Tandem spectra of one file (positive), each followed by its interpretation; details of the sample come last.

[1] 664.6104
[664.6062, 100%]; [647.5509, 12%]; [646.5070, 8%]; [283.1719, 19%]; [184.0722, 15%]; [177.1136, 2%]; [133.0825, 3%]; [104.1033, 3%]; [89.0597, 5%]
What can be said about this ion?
No confident match or formula. Eluted at 418 s.

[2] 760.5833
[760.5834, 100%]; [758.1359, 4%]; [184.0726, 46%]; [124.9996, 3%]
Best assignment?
phosphatidylcholine; PC 34:1; C42H82NO8P; [M+H]+. Only the total of carbons and double bonds is known. Eluted at 409 s.
Peak assignments: m/z 124.9996 C2H6O4P+ | m/z 184.0726 C5H15NO4P+ | m/z 760.5834 precursor

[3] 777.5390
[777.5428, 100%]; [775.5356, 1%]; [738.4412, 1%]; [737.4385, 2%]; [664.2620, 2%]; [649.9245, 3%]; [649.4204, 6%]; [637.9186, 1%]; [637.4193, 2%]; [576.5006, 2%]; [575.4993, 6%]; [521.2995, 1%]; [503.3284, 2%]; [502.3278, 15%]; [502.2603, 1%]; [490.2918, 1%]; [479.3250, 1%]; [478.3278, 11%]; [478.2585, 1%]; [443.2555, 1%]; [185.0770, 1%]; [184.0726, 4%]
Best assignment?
No confident match or formula. Eluted at 385 s.

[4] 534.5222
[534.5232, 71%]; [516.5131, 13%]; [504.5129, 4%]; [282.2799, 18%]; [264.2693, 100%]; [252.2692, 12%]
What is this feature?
Composition C35H68NO2+; not identified further. Likely class: Sphingolipids. (p = 1.00). Eluted at 426 s.
Peak assignments: m/z 252.2692 C17H34N+ | m/z 264.2693 C18H34N+ | m/z 282.2799 C18H36NO+ | m/z 504.5129 C34H66NO+ | m/z 516.5131 C35H66NO+ | m/z 534.5232 precursor

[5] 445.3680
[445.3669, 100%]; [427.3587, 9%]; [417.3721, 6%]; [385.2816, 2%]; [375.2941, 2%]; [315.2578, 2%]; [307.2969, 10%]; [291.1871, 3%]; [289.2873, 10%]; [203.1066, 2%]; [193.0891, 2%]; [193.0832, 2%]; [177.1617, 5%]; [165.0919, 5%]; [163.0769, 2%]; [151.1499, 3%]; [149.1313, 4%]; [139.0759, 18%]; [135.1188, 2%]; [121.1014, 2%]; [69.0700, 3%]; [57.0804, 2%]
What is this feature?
Tentative composition C29H49O3+. (p = 0.86). Eluted at 408 s.
Peak assignments: m/z 69.0700 C5H9+ | m/z 121.1014 C9H13+ | m/z 139.0759 C8H11O2+ | m/z 149.1313 C11H17+ | m/z 165.0919 C10H13O2+ | m/z 203.1066 C13H15O2+ | m/z 289.2873 C21H37+ | m/z 307.2969 C21H39O+ | m/z 417.3721 C28H49O2+ | m/z 427.3587 C29H47O2+ | m/z 445.3669 precursor

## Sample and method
Sample origin: Ovis aries
Sample: dose: none; material: plasma; treatment: untreated control
Dataset: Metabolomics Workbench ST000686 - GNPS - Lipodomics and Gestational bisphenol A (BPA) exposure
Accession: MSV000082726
